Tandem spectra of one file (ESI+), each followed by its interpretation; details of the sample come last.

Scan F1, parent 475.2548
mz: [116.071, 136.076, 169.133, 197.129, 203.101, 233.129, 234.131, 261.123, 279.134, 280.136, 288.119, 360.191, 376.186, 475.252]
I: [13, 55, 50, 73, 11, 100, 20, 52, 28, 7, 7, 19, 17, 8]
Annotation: C24H35N4O6+; most likely C24H34N4O6 as [M+H]+. No structure assigned. Retention time: 112 s.
Fragment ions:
  475.252: C24H35N4O6+ precursor
  376.186: C19H26N3O5+ (loss of C5H9NO)
  360.191: C19H26N3O4+ (loss of C5H9NO2)
  288.119: C11H18N3O6+ (loss of C13H17N)
  279.134: C14H19N2O4+ (loss of C10H16N2O2)
  261.123: C14H17N2O3+
  233.129: C13H17N2O2+
  197.129: C10H17N2O2+
  169.133: C9H17N2O+
  136.076: C8H10NO+
  116.071: C5H10NO2+
Candidates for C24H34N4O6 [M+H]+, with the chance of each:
  CC(C)C(N)C(=O)N1CCCC1C(=O)NC(Cc1ccc(O)cc1)C(=O)N1CCCC1C(=O)O (in silico), p=0.23
  none of these, p=0.77

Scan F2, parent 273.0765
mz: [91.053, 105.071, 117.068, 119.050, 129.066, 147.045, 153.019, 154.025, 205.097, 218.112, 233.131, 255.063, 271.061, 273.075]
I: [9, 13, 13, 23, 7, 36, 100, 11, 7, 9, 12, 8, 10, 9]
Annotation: Ion formula C15H13O5+; adduct and structure open. Retention time: 145 s.
Fragment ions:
  273.075: C15H13O5+ precursor
  153.019: C7H5O4+ (loss of C8H8O)
  147.045: C9H7O2+ (loss of C6H6O3)
  119.050: C8H7O+ (loss of C7H6O4)
  105.071: C8H9+ (loss of C7H4O5)
  91.053: C7H7+ (loss of C8H6O5)

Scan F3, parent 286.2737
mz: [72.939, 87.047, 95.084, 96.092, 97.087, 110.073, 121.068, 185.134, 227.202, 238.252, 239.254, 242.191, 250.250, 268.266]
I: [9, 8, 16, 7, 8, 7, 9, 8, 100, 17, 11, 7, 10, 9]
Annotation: Ion formula C17H36NO2+; adduct and structure open. Retention time: 182 s.
Fragment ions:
  268.266: C17H34NO+ (loss of H2O)
  238.252: C16H32N+ (loss of CH4O2)
  227.202: C14H27O2+ (loss of C3H9N)

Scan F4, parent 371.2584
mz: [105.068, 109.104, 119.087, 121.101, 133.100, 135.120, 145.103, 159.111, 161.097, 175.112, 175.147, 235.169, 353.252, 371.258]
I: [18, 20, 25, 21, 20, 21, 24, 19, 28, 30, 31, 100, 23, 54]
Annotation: Ion formula C24H35O3+; adduct and structure open. May be an in-source fragment. Retention time: 225 s.
Fragment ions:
  371.258: C24H35O3+ precursor
  235.169: C15H23O2+ (loss of C9H12O)
  175.147: C13H19+ (loss of C11H16O3)
  175.112: C12H15O+ (loss of C12H20O2)
  161.097: C11H13O+
  145.103: C11H13+
  121.101: C9H13+
  119.087: C9H11+

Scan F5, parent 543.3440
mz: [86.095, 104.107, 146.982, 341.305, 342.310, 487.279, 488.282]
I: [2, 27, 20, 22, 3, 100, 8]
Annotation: Ion formula C27H53NaO7P+; adduct and structure open. This ion alone may not settle the call. Retention time: 263 s.
Fragment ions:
  487.279: C23H45NaO7P+ (loss of C4H8)
  341.305: C21H41O3+
  146.982: C2H5NaO4P+

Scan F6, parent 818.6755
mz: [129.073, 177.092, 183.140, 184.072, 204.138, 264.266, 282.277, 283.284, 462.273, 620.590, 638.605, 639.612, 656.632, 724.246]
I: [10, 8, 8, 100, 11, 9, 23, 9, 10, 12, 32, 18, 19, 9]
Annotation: Unassigned. Retention time: 385 s.

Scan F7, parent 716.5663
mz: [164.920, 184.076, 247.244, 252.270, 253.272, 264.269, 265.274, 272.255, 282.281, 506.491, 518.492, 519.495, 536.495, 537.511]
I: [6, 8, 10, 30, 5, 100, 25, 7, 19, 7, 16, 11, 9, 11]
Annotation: Level 3: C40H77NO9 | [M+H]+ | HexCer 34:1;O3 or isomer. Retention time: 442 s.
Fragment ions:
  518.492: C34H64NO2+ (loss of C6H14O7)
  506.491: C33H64NO2+
  282.281: C18H36NO+
  264.269: C18H34N+
  252.270: C17H34N+
  247.244: C18H31+
  184.076: C12H10NO+

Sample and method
Organism: Mus musculus
Acquired on: impact
Material: feces
Genotype: ApoE knockout
Data set: ApoE-Knockout Mice Hypoxia Antibiotics
